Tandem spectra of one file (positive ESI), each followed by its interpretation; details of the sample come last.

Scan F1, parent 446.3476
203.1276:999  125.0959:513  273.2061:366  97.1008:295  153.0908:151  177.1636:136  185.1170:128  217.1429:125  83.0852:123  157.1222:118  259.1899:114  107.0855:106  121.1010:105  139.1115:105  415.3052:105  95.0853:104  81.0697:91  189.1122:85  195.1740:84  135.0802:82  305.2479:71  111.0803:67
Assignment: Likely formula C24H44O6 ([M+NH4]+, ion C24H48NO6+). Retention 688 s.
Fragment ions: 81.0697 C6H9+ | 83.0852 C6H11+ | 95.0853 C7H11+ | 97.1008 C7H13+ | 107.0855 C8H11+ | 111.0803 C7H11O+ | 121.1010 C9H13+ | 125.0959 C8H13O+ | 135.0802 C9H11O+ | 139.1115 C9H15O+ | 153.0908 C9H13O2+ | 157.1222 C9H17O2+ | 177.1636 C13H21+ | 185.1170 C10H17O3+ | 189.1122 C9H17O4+ | 195.1740 C13H23O+ | 203.1276 C10H19O4+ | 217.1429 C11H21O4+ | 259.1899 C14H27O4+ | 273.2061 C15H29O4+ | 415.3052 C23H43O6+ loss of CH5N
Ranked candidates for C24H44O6 [M+NH4]+: O=C(O)CCCCCCCCCCCCCOC(=O)CCCCCCCCC(=O)O (in silico): 0.12 | other: 0.88

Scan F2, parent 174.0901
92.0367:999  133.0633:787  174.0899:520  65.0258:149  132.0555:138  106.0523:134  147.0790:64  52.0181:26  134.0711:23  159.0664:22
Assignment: Unknown. Retention 683 s.

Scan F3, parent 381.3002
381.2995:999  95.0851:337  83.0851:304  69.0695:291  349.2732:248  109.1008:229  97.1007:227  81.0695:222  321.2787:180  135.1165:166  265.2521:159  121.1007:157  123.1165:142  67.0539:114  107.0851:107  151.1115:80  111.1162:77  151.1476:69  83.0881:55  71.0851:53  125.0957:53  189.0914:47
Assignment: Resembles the [M+H-H2O]+ spectrum of MG 16:1 (m/z 311.2581); the precursor differs by +C4H6O. Ion formula C23H41O4+. The scaffold is a hypothesis. Retention 672 s.
Fragment ions: 67.0539 C5H7+ | 69.0695 C5H9+ | 71.0851 C5H11+ | 81.0695 C6H9+ | 83.0851 C6H11+ | 95.0851 C7H11+ | 97.1007 C7H13+ | 107.0851 C8H11+ | 109.1008 C8H13+ | 111.1162 C8H15+ | 121.1007 C9H13+ | 123.1165 C9H15+ | 125.0957 C8H13O+ | 135.1165 C10H15+ | 151.1115 C10H15O+ | 151.1476 C11H19+ | 381.2995 precursor

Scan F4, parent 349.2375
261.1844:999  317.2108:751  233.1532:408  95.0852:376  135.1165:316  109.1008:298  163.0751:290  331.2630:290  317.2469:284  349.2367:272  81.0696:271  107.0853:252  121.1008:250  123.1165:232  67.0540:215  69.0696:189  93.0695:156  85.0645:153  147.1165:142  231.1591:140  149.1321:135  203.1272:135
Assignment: Composition C21H33O4+; not identified further. Retention 676 s.
Fragment ions: 67.0540 C5H7+ | 69.0696 C5H9+ | 81.0696 C6H9+ | 85.0645 C5H9O+ | 93.0695 C7H9+ | 95.0852 C7H11+ | 107.0853 C8H11+ | 109.1008 C8H13+ | 121.1008 C9H13+ | 123.1165 C9H15+ | 135.1165 C10H15+ | 147.1165 C11H15+ | 149.1321 C11H17+ | 163.0751 C10H11O2+ | 203.1272 C10H19O4+ | 231.1591 C12H23O4+ | 233.1532 C15H21O2+ | 261.1844 C17H25O2+ loss of C4H8O2 | 317.2108 C20H29O3+ loss of CH4O | 349.2367 precursor

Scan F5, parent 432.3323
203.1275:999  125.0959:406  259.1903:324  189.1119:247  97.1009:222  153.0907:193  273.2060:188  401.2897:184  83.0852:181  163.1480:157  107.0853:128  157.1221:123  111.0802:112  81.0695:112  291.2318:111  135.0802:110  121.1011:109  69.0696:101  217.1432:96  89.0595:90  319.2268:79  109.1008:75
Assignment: Likely formula C23H42O6 ([M+NH4]+, ion C23H46NO6+). Retention 675 s.
Fragment ions: 69.0696 C5H9+ | 81.0695 C6H9+ | 83.0852 C6H11+ | 97.1009 C7H13+ | 107.0853 C8H11+ | 109.1008 C8H13+ | 111.0802 C7H11O+ | 121.1011 C9H13+ | 125.0959 C8H13O+ | 135.0802 C9H11O+ | 153.0907 C9H13O2+ | 157.1221 C9H17O2+ | 163.1480 C12H19+ | 189.1119 C9H17O4+ | 203.1275 C10H19O4+ | 217.1432 C11H21O4+ | 259.1903 C14H27O4+ | 273.2060 C15H29O4+ | 319.2268 C20H31O3+ | 401.2897 C22H41O6+ loss of CH5N

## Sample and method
MS platform: Orbitrap Fusion Lumos
Study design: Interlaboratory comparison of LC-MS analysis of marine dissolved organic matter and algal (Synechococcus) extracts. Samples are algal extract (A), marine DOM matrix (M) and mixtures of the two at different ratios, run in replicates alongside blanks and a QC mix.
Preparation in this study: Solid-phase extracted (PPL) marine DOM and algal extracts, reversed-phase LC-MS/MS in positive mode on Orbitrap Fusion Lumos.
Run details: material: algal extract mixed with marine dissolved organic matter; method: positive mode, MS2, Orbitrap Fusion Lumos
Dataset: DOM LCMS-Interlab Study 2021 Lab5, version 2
